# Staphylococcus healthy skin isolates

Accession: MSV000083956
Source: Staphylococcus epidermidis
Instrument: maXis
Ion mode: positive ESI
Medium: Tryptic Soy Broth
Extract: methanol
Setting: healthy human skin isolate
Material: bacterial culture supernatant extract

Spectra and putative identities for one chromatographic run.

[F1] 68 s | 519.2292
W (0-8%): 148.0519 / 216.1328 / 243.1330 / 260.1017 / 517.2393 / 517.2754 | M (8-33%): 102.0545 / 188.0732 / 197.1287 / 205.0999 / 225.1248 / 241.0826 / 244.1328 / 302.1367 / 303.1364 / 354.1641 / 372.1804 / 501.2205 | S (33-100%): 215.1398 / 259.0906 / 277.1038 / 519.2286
Likely formula C21H34N4O11 ([M+H]+, ion C21H35N4O11+). Class: Polypeptides. Estimated probability 0.95.

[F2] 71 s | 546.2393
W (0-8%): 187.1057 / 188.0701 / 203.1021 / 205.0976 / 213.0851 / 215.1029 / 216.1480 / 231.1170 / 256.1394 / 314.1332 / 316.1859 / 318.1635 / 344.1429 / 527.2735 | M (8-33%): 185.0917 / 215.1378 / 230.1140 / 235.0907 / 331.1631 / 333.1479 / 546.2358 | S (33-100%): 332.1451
Likely formula C22H35N5O11 ([M+H]+, ion C22H36N5O11+). Class: Polypeptides. Estimated probability 0.96.
Chance of each structure for C22H35N5O11 [M+H]+: 11% CC(C)C(NC(=O)C(N)CC(=O)O)C(=O)N1CCCC1C(=O)NC(CO)C(=O)NC(CCC(=O)O)C(=O)O (in silico); 4% CC(C)C(N)C(=O)NC(CC(=O)O)C(=O)N1CCCC1C(=O)NC(CO)C(=O)NC(CCC(=O)O)C(=O)O (in silico); 85% other

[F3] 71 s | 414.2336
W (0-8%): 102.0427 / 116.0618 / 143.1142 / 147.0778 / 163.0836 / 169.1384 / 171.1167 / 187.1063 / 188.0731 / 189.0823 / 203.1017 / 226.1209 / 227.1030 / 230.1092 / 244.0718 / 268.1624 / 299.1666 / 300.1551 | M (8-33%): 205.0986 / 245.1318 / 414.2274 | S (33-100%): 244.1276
Likely formula C18H31N5O6 ([M+H]+, ion C18H32N5O6+). Class: Polypeptides. Estimated probability 0.96.
Chance of each structure for C18H31N5O6 [M+H]+: 6% CC(N)C(=O)NC(C(=O)N1CCCC1C(=O)NC(CCC(N)=O)C(=O)O)C(C)C (in silico); 6% CCC(C)C(NC(=O)CN)C(=O)N1CCCC1C(=O)NC(CCC(N)=O)C(=O)O (in silico); 4% CC(C)CC(NC(=O)CN)C(=O)N1CCCC1C(=O)NC(CCC(N)=O)C(=O)O (in silico); 84% other

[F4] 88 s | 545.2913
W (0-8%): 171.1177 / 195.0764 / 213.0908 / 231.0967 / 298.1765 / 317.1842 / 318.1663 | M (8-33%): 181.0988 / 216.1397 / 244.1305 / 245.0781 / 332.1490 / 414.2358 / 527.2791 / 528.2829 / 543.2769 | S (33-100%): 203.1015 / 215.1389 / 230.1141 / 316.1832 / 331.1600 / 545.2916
Likely formula C23H40N6O9 ([M+H]+, ion C23H41N6O9+). Estimated probability 0.96.
Chance of each structure for C23H40N6O9 [M+H]+: 11% CC(C)C(NC(=O)C1CCCN1C(=O)C(NC(=O)C(CCC(N)=O)NC(=O)C(N)C(C)O)C(C)O)C(=O)O (in silico); 9% CCC(C)C(N)C(=O)NC(C(=O)NC(C(=O)NC(CC(N)=O)C(=O)N1CCCC1C(=O)O)C(C)O)C(C)O; 80% other

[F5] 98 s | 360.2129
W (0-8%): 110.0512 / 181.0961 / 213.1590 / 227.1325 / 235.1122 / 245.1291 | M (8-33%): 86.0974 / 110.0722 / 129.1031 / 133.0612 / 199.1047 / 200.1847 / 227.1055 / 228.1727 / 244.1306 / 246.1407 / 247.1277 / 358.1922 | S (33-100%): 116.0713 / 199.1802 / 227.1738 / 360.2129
Likely formula C16H29N3O6 ([M+H]+, ion C16H30N3O6+). Estimated probability 0.95.
Chance of each structure for C16H29N3O6 [M+H]+: 11% Leu-Leu-Asp, CC(C)CC(N)C(=O)NC(CC(C)C)C(=O)NC(CC(=O)O)C(=O)O; 10% Ile-Ile-Asp, CCC(C)C(N)C(=O)NC(C(=O)NC(CC(=O)O)C(=O)O)C(C)CC; 10% Leu-Ile-Asp, CCC(C)C(NC(=O)C(N)CC(C)C)C(=O)NC(CC(=O)O)C(=O)O; 10% Ile-Leu-Asp, CCC(C)C(N)C(=O)NC(CC(C)C)C(=O)NC(CC(=O)O)C(=O)O; 59% other

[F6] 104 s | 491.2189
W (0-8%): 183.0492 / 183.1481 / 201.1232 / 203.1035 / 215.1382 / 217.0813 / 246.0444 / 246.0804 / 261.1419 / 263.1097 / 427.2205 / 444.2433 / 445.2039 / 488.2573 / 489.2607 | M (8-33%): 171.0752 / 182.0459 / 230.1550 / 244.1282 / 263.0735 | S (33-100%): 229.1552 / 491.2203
Assigned ions: 246.0444 C9H12NO5S+, 244.1282 C10H18N3O4+, 229.1552 C11H21N2O3+, 215.1382 C10H19N2O3+, 201.1232 C9H17N2O3+, 171.0752 C7H11N2O3+. Likely formula C20H34N4O8S ([M+H]+, ion C20H35N4O8S+). Class: Polypeptides. Estimated probability 0.93.
Chance of each structure for C20H34N4O8S [M+H]+: 6% CC(C)CC(NC(=O)C1CCCN1C(=O)C(CC(=O)O)NC(=O)C(N)CCS(C)=O)C(=O)O (in silico); 5% CCC(C)C(NC(=O)C1CCCN1C(=O)C(CCS(C)=O)NC(=O)C(N)CC(=O)O)C(=O)O (in silico); 89% other

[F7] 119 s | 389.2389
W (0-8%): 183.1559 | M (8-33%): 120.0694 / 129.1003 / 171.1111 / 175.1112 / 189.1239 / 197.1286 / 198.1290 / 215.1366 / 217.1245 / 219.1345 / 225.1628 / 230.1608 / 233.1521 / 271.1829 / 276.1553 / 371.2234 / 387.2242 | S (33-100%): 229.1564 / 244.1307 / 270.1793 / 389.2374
Main product ions: 270.1793 C13H24N3O3+, 219.1345 C9H19N2O4+, 217.1245 C14H17O2+, 171.1111 C8H15N2O2+. Likely formula C17H32N4O6 ([M+H]+, ion C17H33N4O6+). Estimated probability 0.96.
Chance of each structure for C17H32N4O6 [M+H]+: 6% CC(N)C(=O)NC(C(=O)NC(C(=O)NC(C(=O)O)C(C)O)C(C)C)C(C)C; 4% CC(C)CC(N)C(=O)NCC(=O)NC(C(=O)NC(C(=O)O)C(C)O)C(C)C (in silico); 90% other

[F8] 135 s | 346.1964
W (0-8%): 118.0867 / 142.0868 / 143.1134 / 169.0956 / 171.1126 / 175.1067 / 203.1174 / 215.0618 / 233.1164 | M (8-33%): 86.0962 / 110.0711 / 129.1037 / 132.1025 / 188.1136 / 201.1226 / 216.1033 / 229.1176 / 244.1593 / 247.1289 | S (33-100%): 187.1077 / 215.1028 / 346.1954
Likely formula C15H27N3O6 ([M+H]+, ion C15H28N3O6+). Class: Polypeptides. Estimated probability 0.94.

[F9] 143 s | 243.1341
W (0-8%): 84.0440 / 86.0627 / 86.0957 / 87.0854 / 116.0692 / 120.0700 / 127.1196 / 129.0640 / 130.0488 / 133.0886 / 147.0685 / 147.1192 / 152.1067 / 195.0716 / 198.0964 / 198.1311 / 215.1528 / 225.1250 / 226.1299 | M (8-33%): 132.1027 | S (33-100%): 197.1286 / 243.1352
Likely formula C11H18N2O4 ([M+H]+, ion C11H19N2O4+). Class: Carboxylic acids and derivatives. Estimated probability 0.81.
Chance of each structure for C11H18N2O4 [M+H]+: 43% Pyroglutamylleucine, CC(C)CC(NC(=O)C1CCC(=O)N1)C(=O)O; 9% PyroglutamylIsoleucine, CCC(C)C(NC(=O)C1CCC(=O)N1)C(=O)O; 48% other

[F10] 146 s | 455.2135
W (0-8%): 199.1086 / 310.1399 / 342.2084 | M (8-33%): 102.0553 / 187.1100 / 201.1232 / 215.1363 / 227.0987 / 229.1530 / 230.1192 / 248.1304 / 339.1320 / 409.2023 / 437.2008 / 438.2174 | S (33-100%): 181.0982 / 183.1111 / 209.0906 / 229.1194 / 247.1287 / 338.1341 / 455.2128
Ion formula C20H31N4O8+; adduct and structure open. Estimated probability 0.94.

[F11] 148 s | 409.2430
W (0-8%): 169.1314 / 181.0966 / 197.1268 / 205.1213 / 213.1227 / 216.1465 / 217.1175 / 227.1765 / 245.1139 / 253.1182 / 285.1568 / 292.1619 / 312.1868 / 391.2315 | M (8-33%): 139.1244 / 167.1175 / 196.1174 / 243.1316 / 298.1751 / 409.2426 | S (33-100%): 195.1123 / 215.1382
Likely formula C20H32N4O5 ([M+H]+, ion C20H33N4O5+). Estimated probability 0.98.

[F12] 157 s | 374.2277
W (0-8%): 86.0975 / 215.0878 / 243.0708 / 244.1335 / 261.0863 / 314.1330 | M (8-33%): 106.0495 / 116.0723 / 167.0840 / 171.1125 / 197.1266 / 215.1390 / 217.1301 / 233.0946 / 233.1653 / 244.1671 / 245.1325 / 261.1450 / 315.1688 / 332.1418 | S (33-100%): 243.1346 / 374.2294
Likely formula C17H31N3O6 ([M+H]+, ion C17H32N3O6+). Estimated probability 0.96.

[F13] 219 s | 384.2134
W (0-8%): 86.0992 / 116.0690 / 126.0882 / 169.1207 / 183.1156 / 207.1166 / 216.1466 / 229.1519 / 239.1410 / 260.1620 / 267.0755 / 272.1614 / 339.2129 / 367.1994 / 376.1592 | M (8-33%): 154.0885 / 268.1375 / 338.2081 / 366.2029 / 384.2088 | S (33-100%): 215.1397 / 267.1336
Peaks explained: 366.2029 C18H28N3O5+, 338.2081 C17H28N3O4+, 267.1336 C13H19N2O4+, 229.1519 C11H21N2O3+, 215.1397 C10H19N2O3+. Likely formula C18H29N3O6 ([M+H]+, ion C18H30N3O6+). Estimated probability 0.92.

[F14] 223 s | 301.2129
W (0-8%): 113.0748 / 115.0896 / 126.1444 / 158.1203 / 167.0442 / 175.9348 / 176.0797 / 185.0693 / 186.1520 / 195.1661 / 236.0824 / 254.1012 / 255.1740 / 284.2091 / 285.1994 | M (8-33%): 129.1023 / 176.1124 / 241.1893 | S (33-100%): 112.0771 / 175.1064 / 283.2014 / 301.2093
Fragment formulas: 283.2014 C15H27N2O3+, 175.1064 C7H15N2O3+, 129.1023 C6H13N2O+, 112.0771 C6H10NO+. Likely formula C15H28N2O4 ([M+H]+, ion C15H29N2O4+). Class: Carboxylic acids and derivatives. Estimated probability 0.97.
Chance of each structure for C15H28N2O4 [M+H]+: 12% CCCCCCCC(=O)NC(CCCNC(C)=O)C(=O)O (in silico); 10% CCCCCCCC(=O)NCCCC(NC(C)=O)C(=O)O (in silico); 78% other

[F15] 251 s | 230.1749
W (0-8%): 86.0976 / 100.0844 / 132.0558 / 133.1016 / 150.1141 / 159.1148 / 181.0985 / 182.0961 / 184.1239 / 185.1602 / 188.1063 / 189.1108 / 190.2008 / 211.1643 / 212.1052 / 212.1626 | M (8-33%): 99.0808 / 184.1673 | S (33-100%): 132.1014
Assigned ions: 212.1626 C12H22NO2+, 184.1673 C11H22NO+, 133.1016 C10H13+, 132.1014 C6H14NO2+, 99.0808 C6H11O+, 86.0976 C5H12N+. Likely formula C12H23NO3 ([M+H]+, ion C12H24NO3+). Class: Carboxylic acids and derivatives. Estimated probability 0.96.

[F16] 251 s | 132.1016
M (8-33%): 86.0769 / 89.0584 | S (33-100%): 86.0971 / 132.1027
Likely formula C6H13NO2 ([M+H]+, ion C6H14NO2+). Class: Carboxylic acids and derivatives. Estimated probability 0.96.
Chance of each structure for C6H13NO2 [M+H]+: 30% Isoleucine, CCC(C)C(N)C(=O)O; 4% Leucine, CC(C)CC(N)C(=O)O; 66% other

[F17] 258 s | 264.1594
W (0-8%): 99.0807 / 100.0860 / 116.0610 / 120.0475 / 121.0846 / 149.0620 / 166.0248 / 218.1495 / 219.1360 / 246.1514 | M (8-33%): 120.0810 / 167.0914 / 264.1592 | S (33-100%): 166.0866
Level 3: C15H21NO3 | [M+H]+ | Phe-C6:0 or isomer | CCCCCC(=O)NC(Cc1ccccc1)C(=O)O

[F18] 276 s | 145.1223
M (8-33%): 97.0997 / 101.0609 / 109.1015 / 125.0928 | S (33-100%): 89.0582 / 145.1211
Likely formula C8H16O2 ([M+H]+, ion C8H17O2+). Estimated probability 0.99.
Chance of each structure for C8H16O2 [M+H]+: 38% octanoate, CCCCCCCC(=O)O; 11% Valproic acid, CCCC(CCC)C(=O)O; 10% 6-Methylheptanoic acid, CC(C)CCCCC(=O)O; 7% Methyl heptanoate, CCCCCCC(=O)OC; 6% 5-Methylheptanoic acid, CCC(C)CCCC(=O)O; 28% other

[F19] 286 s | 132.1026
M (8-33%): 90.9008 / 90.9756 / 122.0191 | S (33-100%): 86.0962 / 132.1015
Likely formula C6H13NO2 ([M+H]+, ion C6H14NO2+). Class: Carboxylic acids and derivatives. Estimated probability 0.92.
Chance of each structure for C6H13NO2 [M+H]+: 30% Leucine, CC(C)CC(N)C(=O)O; 4% Isoleucine, CCC(C)C(N)C(=O)O; 66% other

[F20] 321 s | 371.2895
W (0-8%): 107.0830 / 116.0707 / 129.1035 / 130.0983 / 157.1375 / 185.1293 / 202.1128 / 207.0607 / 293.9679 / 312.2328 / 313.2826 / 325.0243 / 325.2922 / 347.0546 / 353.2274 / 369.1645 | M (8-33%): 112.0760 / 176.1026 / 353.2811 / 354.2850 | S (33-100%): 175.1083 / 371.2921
Peaks explained: 175.1083 C7H15N2O3+, 112.0760 C6H10NO+. Likely formula C20H38N2O4 ([M+H]+, ion C20H39N2O4+). Class: Carboxylic acids and derivatives. Estimated probability 0.91.
Chance of each structure for C20H38N2O4 [M+H]+: 15% CCCCCCCCCCCCC(=O)NC(CCCNC(C)=O)C(=O)O (in silico); 7% CCCCCCCCCCCCC(=O)NCCCC(NC(C)=O)C(=O)O (in silico); 78% other

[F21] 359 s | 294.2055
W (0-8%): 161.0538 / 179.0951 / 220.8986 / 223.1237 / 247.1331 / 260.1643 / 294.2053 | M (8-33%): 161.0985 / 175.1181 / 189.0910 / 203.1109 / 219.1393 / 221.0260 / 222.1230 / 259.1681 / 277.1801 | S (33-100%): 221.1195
Likely formula C17H27NO3 ([M+H]+, ion C17H28NO3+). Estimated probability 0.90.

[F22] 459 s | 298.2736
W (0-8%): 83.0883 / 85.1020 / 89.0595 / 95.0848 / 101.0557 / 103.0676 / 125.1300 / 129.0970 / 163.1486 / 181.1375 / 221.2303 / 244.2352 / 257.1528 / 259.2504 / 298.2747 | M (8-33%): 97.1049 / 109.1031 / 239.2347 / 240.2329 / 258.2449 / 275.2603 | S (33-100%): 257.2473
Ion formula C18H36NO2+; adduct and structure open. Estimated probability 0.95.

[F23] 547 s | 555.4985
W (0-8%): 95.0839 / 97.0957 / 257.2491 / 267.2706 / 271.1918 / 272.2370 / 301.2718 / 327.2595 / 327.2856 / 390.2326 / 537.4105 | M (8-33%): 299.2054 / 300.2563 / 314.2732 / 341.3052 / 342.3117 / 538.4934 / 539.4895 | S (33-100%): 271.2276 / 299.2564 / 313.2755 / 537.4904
Fragments: 537.4904 C34H65O4+, 313.2755 C19H37O3+, 299.2564 C18H35O3+. Likely formula C34H66O5 ([M+H]+, ion C34H67O5+). Class: Glycerolipids. Estimated probability 0.98.

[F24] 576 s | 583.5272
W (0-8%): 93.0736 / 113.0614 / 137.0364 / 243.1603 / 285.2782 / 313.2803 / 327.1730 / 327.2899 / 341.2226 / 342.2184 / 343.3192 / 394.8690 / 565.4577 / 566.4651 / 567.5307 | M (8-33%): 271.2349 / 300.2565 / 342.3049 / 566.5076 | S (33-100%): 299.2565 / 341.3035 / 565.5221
Tentative composition C36H71O5+.
